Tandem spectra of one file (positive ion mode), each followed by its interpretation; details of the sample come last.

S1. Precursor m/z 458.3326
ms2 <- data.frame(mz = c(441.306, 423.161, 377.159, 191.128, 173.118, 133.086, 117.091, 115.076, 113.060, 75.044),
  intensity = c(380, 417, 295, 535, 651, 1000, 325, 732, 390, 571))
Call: Ion C21H48NO9+, likely [M+NH4]+ of C21H44O9; structure open. Eluted at 5.8 min.

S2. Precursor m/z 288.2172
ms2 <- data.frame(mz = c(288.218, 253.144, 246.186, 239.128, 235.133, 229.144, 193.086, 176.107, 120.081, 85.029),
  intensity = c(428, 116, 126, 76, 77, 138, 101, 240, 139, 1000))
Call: The ion is C15H30NO4+. Likely class: Fatty Acyls. Eluted at 6.1 min.

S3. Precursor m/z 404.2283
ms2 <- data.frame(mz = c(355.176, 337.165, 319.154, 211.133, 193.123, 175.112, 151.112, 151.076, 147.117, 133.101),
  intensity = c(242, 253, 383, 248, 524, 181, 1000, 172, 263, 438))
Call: Ion C19H34NO8+, likely [M+NH4]+ of C19H30O8; structure open. Likely class: Fatty Acyls. Eluted at 6.2 min.
Ranked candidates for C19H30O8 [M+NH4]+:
  CCC=CCC1C(=O)CCC1CC(=O)OCC1OC(OC)C(O)C(O)C1O (in silico) 0.16
  other 0.84

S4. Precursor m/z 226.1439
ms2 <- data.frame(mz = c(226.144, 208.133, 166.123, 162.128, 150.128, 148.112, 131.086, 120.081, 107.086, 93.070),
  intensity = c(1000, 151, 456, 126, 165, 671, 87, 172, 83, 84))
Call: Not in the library, but it fragments like 12-hydroxyjasmonic acid (O=C(O)CC1CCC(=O)C1CC=CCCO) offset by -0.9840 = +HN -O. 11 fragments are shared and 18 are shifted. Likely C12H19NO3, observed as [M+H]+. The formula is firmer than the structure. Eluted at 6.2 min.

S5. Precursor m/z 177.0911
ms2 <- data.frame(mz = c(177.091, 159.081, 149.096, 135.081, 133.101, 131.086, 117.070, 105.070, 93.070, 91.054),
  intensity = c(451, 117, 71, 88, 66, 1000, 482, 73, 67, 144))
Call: The ion is C11H13O2+. Eluted at 6.3 min.

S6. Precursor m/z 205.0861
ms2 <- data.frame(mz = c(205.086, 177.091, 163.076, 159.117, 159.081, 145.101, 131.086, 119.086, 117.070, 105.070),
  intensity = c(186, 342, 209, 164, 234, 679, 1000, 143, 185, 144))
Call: The ion is C12H13O3+. Eluted at 6.3 min.

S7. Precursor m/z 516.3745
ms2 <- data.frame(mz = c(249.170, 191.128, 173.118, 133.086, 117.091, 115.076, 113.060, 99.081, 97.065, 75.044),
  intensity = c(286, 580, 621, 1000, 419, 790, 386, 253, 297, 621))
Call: Ion C24H54NO10+, likely [M+NH4]+ of C24H50O10; structure open. Eluted at 6.4 min.

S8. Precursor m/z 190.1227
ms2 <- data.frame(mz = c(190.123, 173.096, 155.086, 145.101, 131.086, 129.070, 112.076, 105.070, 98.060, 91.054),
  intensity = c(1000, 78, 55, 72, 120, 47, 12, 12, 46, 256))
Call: Ion C12H16NO+, likely [M+H]+ of C12H15NO; structure open. Eluted at 6.4 min.

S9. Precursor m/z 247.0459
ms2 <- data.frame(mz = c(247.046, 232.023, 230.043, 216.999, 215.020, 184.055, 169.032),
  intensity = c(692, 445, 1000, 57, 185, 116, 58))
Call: Ion C10H15O3S2+, likely [M+H]+ of C10H14O3S2; structure open. Eluted at 6.4 min.

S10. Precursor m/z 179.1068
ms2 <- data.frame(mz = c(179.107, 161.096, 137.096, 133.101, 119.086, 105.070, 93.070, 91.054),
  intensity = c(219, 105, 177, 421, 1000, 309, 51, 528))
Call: Level 3: related to the [M+H-H2O]+ ion of 3-hydroxy-4,6-nonadienoic acid, CCC=CC=CC(O)CC(=O)O, with +C2H2 (+26.0157 Da). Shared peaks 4, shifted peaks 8. Ion formula C11H15O2+. Most simply C2H2 more (two carbons and a double bond), position undetermined. The link is tentative. Eluted at 6.5 min.

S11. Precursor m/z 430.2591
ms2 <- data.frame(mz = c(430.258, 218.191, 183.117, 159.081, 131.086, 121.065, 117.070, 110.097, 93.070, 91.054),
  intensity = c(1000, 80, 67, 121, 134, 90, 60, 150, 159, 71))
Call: The ion is C25H36NO5+. Eluted at 6.5 min.

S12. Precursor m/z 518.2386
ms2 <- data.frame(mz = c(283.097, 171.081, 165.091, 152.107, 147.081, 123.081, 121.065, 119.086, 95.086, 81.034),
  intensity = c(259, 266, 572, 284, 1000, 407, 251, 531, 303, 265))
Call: The ion is C27H36NO9+. Eluted at 6.5 min.

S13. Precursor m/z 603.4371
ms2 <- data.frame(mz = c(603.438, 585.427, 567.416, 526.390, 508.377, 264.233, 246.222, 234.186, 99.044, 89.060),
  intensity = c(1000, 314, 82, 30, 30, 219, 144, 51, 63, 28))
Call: The ion is C35H59N2O6+. Eluted at 6.6 min.

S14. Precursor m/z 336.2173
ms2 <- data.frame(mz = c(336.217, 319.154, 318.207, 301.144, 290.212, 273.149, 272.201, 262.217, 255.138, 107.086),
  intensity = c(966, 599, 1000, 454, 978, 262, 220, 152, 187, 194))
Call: The ion is C19H30NO4+. Eluted at 6.7 min.

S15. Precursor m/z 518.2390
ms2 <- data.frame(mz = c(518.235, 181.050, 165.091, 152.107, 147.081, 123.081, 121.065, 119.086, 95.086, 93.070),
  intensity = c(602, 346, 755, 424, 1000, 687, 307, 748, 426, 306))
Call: Unknown. Eluted at 6.9 min.

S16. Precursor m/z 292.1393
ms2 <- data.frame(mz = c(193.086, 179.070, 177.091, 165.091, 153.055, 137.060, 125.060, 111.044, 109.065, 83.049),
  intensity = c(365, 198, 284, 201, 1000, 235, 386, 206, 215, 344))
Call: Ion C12H22NO7+, likely [M+NH4]+ of C12H18O7; structure open. Eluted at 6.9 min.

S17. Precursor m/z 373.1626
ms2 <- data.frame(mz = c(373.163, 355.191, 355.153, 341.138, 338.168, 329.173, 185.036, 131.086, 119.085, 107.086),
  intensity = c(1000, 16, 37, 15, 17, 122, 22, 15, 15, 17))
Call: Ion C19H26NaO6+, likely [M+Na]+ of C19H26O6; structure open. Eluted at 6.9 min.

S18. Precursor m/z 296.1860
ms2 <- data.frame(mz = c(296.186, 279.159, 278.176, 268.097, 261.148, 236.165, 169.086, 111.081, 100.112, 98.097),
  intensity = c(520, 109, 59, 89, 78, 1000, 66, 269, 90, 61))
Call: The ion is C16H26NO4+. Eluted at 7.0 min.

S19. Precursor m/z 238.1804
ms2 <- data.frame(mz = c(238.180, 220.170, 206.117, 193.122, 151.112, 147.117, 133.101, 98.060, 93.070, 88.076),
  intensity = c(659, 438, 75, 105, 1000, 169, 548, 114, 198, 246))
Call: Ion C14H24NO2+, likely [M+H]+ of C14H23NO2; structure open. Eluted at 7.0 min.

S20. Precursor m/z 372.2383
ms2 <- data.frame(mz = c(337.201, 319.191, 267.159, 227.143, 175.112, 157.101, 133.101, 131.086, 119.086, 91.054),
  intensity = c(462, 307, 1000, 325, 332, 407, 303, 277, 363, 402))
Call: Ion C19H34NO6+, likely [M+NH4]+ of C19H30O6; structure open. Eluted at 7.1 min.

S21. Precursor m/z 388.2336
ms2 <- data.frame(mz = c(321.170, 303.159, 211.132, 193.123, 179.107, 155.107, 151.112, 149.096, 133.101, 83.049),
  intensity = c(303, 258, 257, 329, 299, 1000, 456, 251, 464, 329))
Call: Ion C19H34NO7+, likely [M+NH4]+ of C19H30O7; structure open. Eluted at 7.1 min.

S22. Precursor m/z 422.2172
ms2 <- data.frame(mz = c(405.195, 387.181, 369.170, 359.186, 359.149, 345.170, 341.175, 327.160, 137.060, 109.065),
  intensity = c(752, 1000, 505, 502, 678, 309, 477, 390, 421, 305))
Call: Ion C22H32NO7+, likely [M+NH4]+ of C22H28O7; structure open. Eluted at 7.2 min.

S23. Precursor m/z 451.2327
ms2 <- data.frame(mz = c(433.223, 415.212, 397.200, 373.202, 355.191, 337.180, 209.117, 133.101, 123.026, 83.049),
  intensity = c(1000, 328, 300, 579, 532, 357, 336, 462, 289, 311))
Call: The ion is C24H35O8+. Eluted at 7.3 min.

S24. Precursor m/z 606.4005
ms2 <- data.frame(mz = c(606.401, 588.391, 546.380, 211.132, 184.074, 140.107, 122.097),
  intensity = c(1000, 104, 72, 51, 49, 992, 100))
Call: The ion is C34H56NO8+. Eluted at 7.3 min.

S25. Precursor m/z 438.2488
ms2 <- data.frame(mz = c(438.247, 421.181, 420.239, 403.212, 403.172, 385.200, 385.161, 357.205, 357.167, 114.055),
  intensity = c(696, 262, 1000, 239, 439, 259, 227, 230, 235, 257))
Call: The ion is C23H36NO7+. Eluted at 7.4 min.

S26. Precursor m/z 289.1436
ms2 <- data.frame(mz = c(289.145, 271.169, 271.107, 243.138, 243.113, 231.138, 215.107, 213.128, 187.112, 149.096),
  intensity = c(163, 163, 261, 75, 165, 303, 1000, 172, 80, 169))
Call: The ion is C17H21O4+. Eluted at 7.5 min.

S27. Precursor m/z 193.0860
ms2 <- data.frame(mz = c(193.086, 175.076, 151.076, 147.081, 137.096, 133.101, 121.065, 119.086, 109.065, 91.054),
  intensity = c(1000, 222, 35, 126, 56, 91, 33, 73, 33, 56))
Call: Ion C11H13O3+, likely [M+H]+ of C11H12O3; structure open. Eluted at 7.5 min.

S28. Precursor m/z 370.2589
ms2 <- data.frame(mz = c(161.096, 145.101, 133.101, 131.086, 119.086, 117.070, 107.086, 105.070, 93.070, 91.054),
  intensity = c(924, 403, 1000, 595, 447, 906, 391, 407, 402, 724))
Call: Level 3: related to the [M+NH4]+ ion of 7-hydroxy-1,4a-dimethyl-9-oxo-7-propan-2-yl-2,3,4,4b,5,6,10,10a-octahydrophenanthrene-1-carboxylic acid, CC(C)C1(O)C=C2C(=O)CC3C(C)(C(=O)O)CCCC3(C)C2CC1, with +H2O (+18.0106 Da). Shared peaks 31, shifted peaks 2. Ion formula C20H36NO5+. The formula is firmer than the structure. Eluted at 7.5 min.

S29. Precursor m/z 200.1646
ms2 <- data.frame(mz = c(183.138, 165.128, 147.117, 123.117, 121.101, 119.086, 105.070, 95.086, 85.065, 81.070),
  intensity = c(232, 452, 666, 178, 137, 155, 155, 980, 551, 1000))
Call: The ion is C11H22NO2+. Eluted at 7.5 min.

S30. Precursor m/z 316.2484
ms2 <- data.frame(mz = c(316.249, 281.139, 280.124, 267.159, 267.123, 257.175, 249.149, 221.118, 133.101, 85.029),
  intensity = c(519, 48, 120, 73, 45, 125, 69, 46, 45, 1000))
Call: The ion is C17H34NO4+. Eluted at 7.6 min.

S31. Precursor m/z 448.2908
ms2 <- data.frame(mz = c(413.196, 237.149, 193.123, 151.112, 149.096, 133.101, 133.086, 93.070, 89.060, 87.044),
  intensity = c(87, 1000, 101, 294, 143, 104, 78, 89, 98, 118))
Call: Ion C22H42NO8+, likely [M+NH4]+ of C22H38O8; structure open. Eluted at 7.6 min.
Ranked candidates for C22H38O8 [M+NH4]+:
  CCC=CCC1C(=O)CCC1CC(=O)OCCOCCOCCOCCOCCO (in silico) 0.13
  other 0.87

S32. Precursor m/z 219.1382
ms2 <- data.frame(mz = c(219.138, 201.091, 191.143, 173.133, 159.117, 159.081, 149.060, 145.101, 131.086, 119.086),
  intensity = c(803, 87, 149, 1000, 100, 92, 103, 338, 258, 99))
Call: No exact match. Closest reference: parthenolide, C=C1C(=O)OC2C1CCC(C)=CCCC1(C)OC21 ([M+H-H2O]+ 231.1380), shifted by -12.0000 (-C). 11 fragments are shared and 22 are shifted. That gives C14H19O2+. The link is tentative. Eluted at 7.7 min.

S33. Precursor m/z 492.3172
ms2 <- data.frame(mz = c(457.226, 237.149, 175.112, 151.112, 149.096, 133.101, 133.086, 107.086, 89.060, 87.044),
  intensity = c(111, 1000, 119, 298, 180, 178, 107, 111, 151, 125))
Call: Ion C24H46NO9+, likely [M+NH4]+ of C24H42O9; structure open. Eluted at 7.7 min.
Ranked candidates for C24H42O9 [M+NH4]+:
  CCC=CCC1C(=O)CCC1CC(=O)OCCOCCOCCOCCOCCOCCO (in silico) 0.16
  other 0.84

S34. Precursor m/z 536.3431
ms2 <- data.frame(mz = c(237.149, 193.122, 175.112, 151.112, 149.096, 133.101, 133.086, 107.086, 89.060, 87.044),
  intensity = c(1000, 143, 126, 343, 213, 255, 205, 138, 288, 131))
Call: Ion C26H50NO10+, likely [M+NH4]+ of C26H46O10; structure open. Eluted at 7.8 min.
Ranked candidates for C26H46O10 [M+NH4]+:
  CCC=CCC1C(=O)CCC1CC(=O)OCCOCCOCCOCCOCCOCCOCCO (in silico) 0.16
  other 0.84

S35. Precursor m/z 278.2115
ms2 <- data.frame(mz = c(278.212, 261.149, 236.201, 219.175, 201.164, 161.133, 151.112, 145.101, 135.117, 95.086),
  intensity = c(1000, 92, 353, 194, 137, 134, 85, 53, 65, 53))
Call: Ion C17H28NO2+, likely [M+H]+ of C17H27NO2; structure open. Eluted at 7.9 min.

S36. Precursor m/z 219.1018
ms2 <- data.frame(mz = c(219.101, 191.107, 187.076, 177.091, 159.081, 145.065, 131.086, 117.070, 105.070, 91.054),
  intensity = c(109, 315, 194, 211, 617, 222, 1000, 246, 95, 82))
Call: The ion is C13H15O3+. Eluted at 7.9 min.

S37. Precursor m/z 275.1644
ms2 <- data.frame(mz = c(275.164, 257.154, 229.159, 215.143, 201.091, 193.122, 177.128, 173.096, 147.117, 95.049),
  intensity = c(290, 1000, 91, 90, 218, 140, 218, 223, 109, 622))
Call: The ion is C17H23O3+. Eluted at 7.9 min.

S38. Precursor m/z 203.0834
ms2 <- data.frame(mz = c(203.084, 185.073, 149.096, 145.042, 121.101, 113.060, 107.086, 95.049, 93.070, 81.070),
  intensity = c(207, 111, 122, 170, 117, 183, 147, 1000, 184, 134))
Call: The ion is C10H16ClO2+. Eluted at 8.0 min.

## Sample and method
Source given for the study: Ocean Environmental Samples
Instrument: Q Exactive
This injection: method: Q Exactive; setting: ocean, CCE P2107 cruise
Dataset: 220420 CCEP2107JA EnvMetabOrbi
MassIVE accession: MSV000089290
